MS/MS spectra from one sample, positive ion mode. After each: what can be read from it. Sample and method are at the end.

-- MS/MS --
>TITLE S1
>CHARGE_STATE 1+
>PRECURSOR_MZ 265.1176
mz 136.0758 | abundance 1000 | label C8H10NO+
mz 107.0732 | abundance 306
mz 130.0494 | abundance 222 | label C5H8NO3+
mz 205.0708 | abundance 216
mz 108.0807 | abundance 182 | label C7H10N+
mz 106.0654 | abundance 115 | label C7H8N+
mz 265.1139 | abundance 91
mz 137.0799 | abundance 45
mz 122.0603 | abundance 44 | label C7H8NO+
mz 185.0634 | abundance 37
Call: Tentative composition C13H17N2O4+. This ion alone may not settle the call. Confidence 0.83. Observed at 146 s. CE 15.

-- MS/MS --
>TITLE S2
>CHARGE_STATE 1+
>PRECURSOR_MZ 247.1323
mz 151.0758 | abundance 1000 | label C9H11O2+
mz 203.1064 | abundance 943 | label C13H15O2+
mz 188.0836 | abundance 428
mz 229.1226 | abundance 379 | label C15H17O2+
mz 191.1067 | abundance 354 | label C12H15O2+
mz 123.0804 | abundance 302 | label C8H11O+
mz 175.0749 | abundance 278 | label C11H11O2+
mz 176.0832 | abundance 261
mz 105.0698 | abundance 260 | label C8H9+
mz 161.0600 | abundance 246 | label C10H9O2+
Call: The ion is C15H19O3+. Confidence 1.00. Observed at 336 s. CE 15.

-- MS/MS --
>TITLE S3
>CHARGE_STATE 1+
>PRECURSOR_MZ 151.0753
mz 151.0759 | abundance 1000 | label C9H11O2+ (precursor)
mz 123.0808 | abundance 556 | label C8H11O+
mz 107.0495 | abundance 256 | label C7H7O+
mz 108.0575 | abundance 224
mz 105.0697 | abundance 163 | label C8H9+
mz 124.0845 | abundance 106
mz 109.0618 | abundance 105
mz 108.0514 | abundance 91
mz 121.0598 | abundance 80
mz 125.0875 | abundance 45
Call: Likely formula C9H10O2 ([M+H]+, ion C9H11O2+). Confidence 0.92. Observed at 335 s. CE 15.
Candidates for C9H10O2 [M+H]+, with the chance of each: 3,5-Dimethyl-4-hydroxybenzaldehyde, Cc1cc(C=O)cc(C)c1O, p=0.12 | 4-hydroxy-2,6-dimethylbenzaldehyde, Cc1cc(O)cc(C)c1C=O, p=0.04 | none of these, p=0.84

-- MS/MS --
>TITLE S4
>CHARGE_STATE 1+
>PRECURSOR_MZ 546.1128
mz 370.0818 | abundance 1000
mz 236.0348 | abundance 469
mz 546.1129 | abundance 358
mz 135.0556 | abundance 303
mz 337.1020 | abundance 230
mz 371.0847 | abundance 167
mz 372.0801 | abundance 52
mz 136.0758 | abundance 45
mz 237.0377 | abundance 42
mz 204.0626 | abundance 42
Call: Likely formula C22H22F3N3O8S ([M+H]+, ion C22H23F3N3O8S+). Confidence 0.97. Observed at 169 s. CE 15.
Candidates for C22H22F3N3O8S [M+H]+, with the chance of each: Cc1c(OCC(F)(F)F)ccnc1CSc1nc2ccc(OC3OC(C(=O)O)C(O)C(O)C3O)cc2[nH]1, p=0.45 | Cc1c(OCC(F)(F)F)ccnc1CSc1nc2c(OC3OC(C(=O)O)C(O)C(O)C3O)cccc2[nH]1 (in silico), p=0.04 | Cc1c(OCC(F)(F)F)ccnc1CSc1nc2c(O)cccc2n1C1OC(C(=O)O)C(O)C(O)C1O (in silico), p=0.03 | none of these, p=0.48

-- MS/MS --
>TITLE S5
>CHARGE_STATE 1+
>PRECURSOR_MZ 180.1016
mz 120.0808 | abundance 1000 | label C8H10N+
mz 121.0881 | abundance 696
mz 180.1019 | abundance 256 | label C10H14NO2+ (precursor)
mz 106.0651 | abundance 187 | label C7H8N+
mz 134.0970 | abundance 111 | label C9H12N+
mz 123.9804 | abundance 96
mz 138.0905 | abundance 63 | label C8H12NO+
mz 162.0932 | abundance 41
mz 110.0961 | abundance 39
mz 139.0914 | abundance 37
Call: The ion is C10H14NO2+. Likely class: Pyridines and derivatives. Confidence 1.00. Observed at 364 s. CE 15.

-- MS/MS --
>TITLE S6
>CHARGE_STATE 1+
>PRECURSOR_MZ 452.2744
mz 311.2572 | abundance 1000 | label C19H35O3+
mz 280.2614 | abundance 414 | label C18H34NO+
mz 307.1086 | abundance 255
mz 127.9793 | abundance 228
mz 308.0707 | abundance 200
mz 312.2584 | abundance 193
mz 231.1764 | abundance 159 | label C16H23O+
mz 284.7606 | abundance 159
mz 420.8085 | abundance 159
mz 277.0779 | abundance 131
Call: Fragments are those of a lysophosphatidylethanolamine. Mass fits LPE 16:1, C21H42NO7P, as [M+H]+. Observed at 499 s. CE 15.

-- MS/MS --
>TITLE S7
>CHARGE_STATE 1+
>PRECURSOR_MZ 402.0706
mz 184.9952 | abundance 1000
mz 107.0686 | abundance 961
mz 187.0075 | abundance 826
mz 184.9883 | abundance 719
mz 106.0648 | abundance 706 | label C7H8N+
mz 199.0731 | abundance 676
mz 119.0890 | abundance 631
mz 402.0717 | abundance 631 | label C16H15F3N3O4S+ (precursor)
mz 130.0457 | abundance 616 | label C6H6F2N+
mz 166.9990 | abundance 601
Call: Level 4: C16H15F3N3O4S+. Observed at 268 s. CE 15.

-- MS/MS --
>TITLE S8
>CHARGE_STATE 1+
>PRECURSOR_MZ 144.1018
mz 144.1018 | abundance 1000 | label C7H14NO2+ (precursor)
mz 102.0546 | abundance 53 | label C4H8NO2+
mz 128.0474 | abundance 27
mz 128.0695 | abundance 19 | label C6H10NO2+
mz 138.9538 | abundance 17
Call: The ion is C7H14NO2+. Confidence 0.94. Observed at 94 s. CE 15.

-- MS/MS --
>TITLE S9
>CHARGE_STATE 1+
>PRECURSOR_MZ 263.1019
mz 130.0499 | abundance 1000 | label C5H8NO3+
mz 136.0756 | abundance 121 | label C8H10NO+
mz 129.0661 | abundance 51 | label C5H9N2O2+
mz 131.0532 | abundance 43
Call: The ion is C13H15N2O4+. Likely class: Carboxylic acids and derivatives. Confidence 0.96. Observed at 141 s. CE 15.

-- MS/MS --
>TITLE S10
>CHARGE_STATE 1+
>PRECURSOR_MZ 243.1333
mz 130.0497 | abundance 1000 | label C5H8NO3+
mz 130.0658 | abundance 369 | label C9H8N+
mz 158.0587 | abundance 148
mz 157.0760 | abundance 145 | label C10H9N2+
mz 147.0759 | abundance 89 | label C5H11N2O3+
mz 158.0638 | abundance 89
mz 136.0761 | abundance 71 | label C8H10NO+
mz 103.0535 | abundance 71 | label C8H7+
mz 203.0817 | abundance 64
mz 131.0534 | abundance 61
Call: Likely formula C11H18N2O4 ([M+H]+, ion C11H19N2O4+). Likely class: Carboxylic acids and derivatives. Confidence 0.92. Observed at 140 s. CE 15.
Candidates for C11H18N2O4 [M+H]+, with the chance of each: C=CCCCC(=O)NC(CCC(N)=O)C(=O)O (in silico), p=0.16 | none of these, p=0.84

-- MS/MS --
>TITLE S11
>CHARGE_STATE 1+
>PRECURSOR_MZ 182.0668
mz 167.0429 | abundance 1000
mz 148.0398 | abundance 890
mz 182.0677 | abundance 851 | label C6H8N5O2+ (precursor)
mz 165.0397 | abundance 352 | label C6H5N4O2+
mz 137.0445 | abundance 270 | label C5H5N4O+
mz 154.0716 | abundance 188 | label C5H8N5O+
mz 127.0553 | abundance 152
mz 136.0747 | abundance 151
mz 138.0537 | abundance 148
mz 141.1037 | abundance 118
Call: Likely formula C6H7N5O2 ([M+H]+, ion C6H8N5O2+). Confidence 0.94. Observed at 89 s. CE 15.
Candidates for C6H7N5O2 [M+H]+, with the chance of each: 2-amino-8-methoxy-1,7-dihydropurin-6-one, COc1nc2nc(N)[nH]c(=O)c2[nH]1, p=0.07 | 2-imino-7-methyl-3H-purine-6,8-diol, Cn1c(=O)[nH]c2[nH]c(N)nc(=O)c21, p=0.03 | none of these, p=0.90

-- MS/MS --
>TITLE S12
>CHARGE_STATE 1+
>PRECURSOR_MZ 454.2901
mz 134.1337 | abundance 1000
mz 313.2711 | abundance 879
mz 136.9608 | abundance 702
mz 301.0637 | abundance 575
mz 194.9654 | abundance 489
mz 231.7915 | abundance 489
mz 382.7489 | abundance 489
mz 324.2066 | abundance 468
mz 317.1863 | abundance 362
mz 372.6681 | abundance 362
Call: Lipid: LPE 16:0 (C21H44NO7P, [M+H]+). Observed at 527 s. CE 15.

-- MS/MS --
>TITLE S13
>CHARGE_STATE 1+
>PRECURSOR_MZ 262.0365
mz 136.0757 | abundance 1000 | label C8H10NO+
mz 119.0492 | abundance 437 | label C8H7O+
mz 216.0327 | abundance 204 | label C8H10NO4S+
mz 215.1397 | abundance 79
mz 137.0780 | abundance 74
mz 107.0501 | abundance 68 | label C7H7O+
mz 199.0071 | abundance 67 | label C8H7O4S+
mz 123.0449 | abundance 51 | label C7H7O2+
mz 120.0520 | abundance 34
mz 118.0667 | abundance 33
Call: Likely formula C9H11NO6S ([M+H]+, ion C9H12NO6S+). Likely class: Carboxylic acids and derivatives. Confidence 0.97. Observed at 72 s. CE 15.
Candidates for C9H11NO6S [M+H]+, with the chance of each: tyrosine O-sulfate, NC(Cc1ccc(OS(=O)(=O)O)cc1)C(=O)O, p=0.50 | none of these, p=0.50

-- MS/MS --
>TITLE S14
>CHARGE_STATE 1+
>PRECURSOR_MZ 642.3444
mz 412.2825 | abundance 1000
mz 337.2514 | abundance 434 | label C24H33O+
mz 319.2409 | abundance 300 | label C24H31+
mz 413.2857 | abundance 296
mz 430.2920 | abundance 220
mz 209.1322 | abundance 145 | label C16H17+
mz 338.2546 | abundance 124
mz 431.2958 | abundance 105
mz 227.1422 | abundance 67 | label C16H19O+
mz 320.2422 | abundance 62
Call: The ion is C32H52NO12+. Likely class: Steroids and steroid derivatives. Confidence 0.98. Observed at 356 s. CE 15.

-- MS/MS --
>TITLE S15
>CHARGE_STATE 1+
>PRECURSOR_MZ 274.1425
mz 189.0542 | abundance 1000 | label C11H9O3+
mz 115.0543 | abundance 927 | label C9H7+
mz 143.0483 | abundance 522 | label C10H7O+
mz 161.0591 | abundance 497 | label C10H9O2+
mz 123.0446 | abundance 444 | label C7H7O2+
mz 147.0443 | abundance 289 | label C9H7O2+
mz 133.0624 | abundance 274
mz 171.0424 | abundance 224
mz 105.0687 | abundance 168 | label C8H9+
mz 274.1447 | abundance 136 | label C16H20NO3+ (precursor)
Call: The ion is C16H20NO3+. Confidence 1.00. Observed at 385 s. CE 15.

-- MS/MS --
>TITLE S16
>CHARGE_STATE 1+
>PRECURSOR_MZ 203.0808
mz 130.0652 | abundance 1000 | label C9H8N+
mz 157.0760 | abundance 386 | label C10H9N2+
mz 131.0691 | abundance 157
mz 158.0810 | abundance 68
mz 103.0541 | abundance 66 | label C8H7+
mz 185.0704 | abundance 65 | label C11H9N2O+
mz 104.0494 | abundance 37
mz 156.0692 | abundance 36
mz 158.0609 | abundance 32
mz 203.0819 | abundance 32 | label C11H11N2O2+ (precursor)
Call: Likely formula C11H10N2O2 ([M+H]+, ion C11H11N2O2+). Confidence 0.89. Observed at 97 s. CE 15.
Candidates for C11H10N2O2 [M+H]+, with the chance of each: Imino-tryptophan, N=C(Cc1c[nH]c2ccccc12)C(=O)O, p=0.10 | 2-(1H-1,4-benzodiazepin-3-yl)acetic acid, O=C(O)CC1=CNc2ccccc2C=N1, p=0.03 | none of these, p=0.87

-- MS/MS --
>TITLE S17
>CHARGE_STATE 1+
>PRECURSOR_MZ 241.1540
mz 241.1539 | abundance 1000 | label C12H21N2O3+ (precursor)
mz 196.0969 | abundance 156 | label C10H14NO3+
mz 128.1062 | abundance 33 | label C7H14NO+
mz 168.1020 | abundance 32 | label C9H14NO2+
mz 144.1012 | abundance 24 | label C7H14NO2+
mz 197.1004 | abundance 21
mz 213.1579 | abundance 18
mz 109.0751 | abundance 11 | label C6H9N2+
mz 135.0527 | abundance 9
mz 100.0782 | abundance 8
Call: The ion is C12H21N2O3+. Confidence 0.95. Observed at 52 s. CE 15.

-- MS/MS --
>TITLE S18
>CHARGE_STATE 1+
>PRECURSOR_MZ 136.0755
mz 107.0494 | abundance 1000 | label C7H7O+
mz 119.0503 | abundance 286 | label C8H7O+
mz 117.0583 | abundance 179
mz 136.0748 | abundance 167 | label C8H10NO+ (precursor)
mz 134.0602 | abundance 155
mz 118.0631 | abundance 136
mz 109.0654 | abundance 131 | label C7H9O+
mz 116.0463 | abundance 131
mz 108.0522 | abundance 107
Call: The ion is C8H10NO+. Possibly formed in the source. Confidence 0.91. Observed at 69 s. CE 15.

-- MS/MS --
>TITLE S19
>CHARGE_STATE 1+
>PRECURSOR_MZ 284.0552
mz 136.0757 | abundance 1000
mz 205.0700 | abundance 369
mz 107.0726 | abundance 206
mz 108.0813 | abundance 145
mz 137.0794 | abundance 83
mz 106.0652 | abundance 80
mz 284.0549 | abundance 73 | label C10H13F3NO3S+ (precursor)
mz 190.0466 | abundance 57 | label C8H7F3NO+
mz 220.0565 | abundance 42
mz 122.0596 | abundance 31
Call: Likely formula C10H12F3NO3S ([M+H]+, ion C10H13F3NO3S+). Likely class: Pyridines and derivatives. Confidence 0.95. Observed at 242 s. CE 15.
Candidates for C10H12F3NO3S [M+H]+, with the chance of each: Cc1c(OCC(F)(F)F)ccnc1CS(C)(=O)=O, p=0.33 | Cc1c(OCC(F)(F)F)ccnc1CS(=O)CO, p=0.08 | none of these, p=0.59

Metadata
Acquired on: Waters SYNAPT G2-S
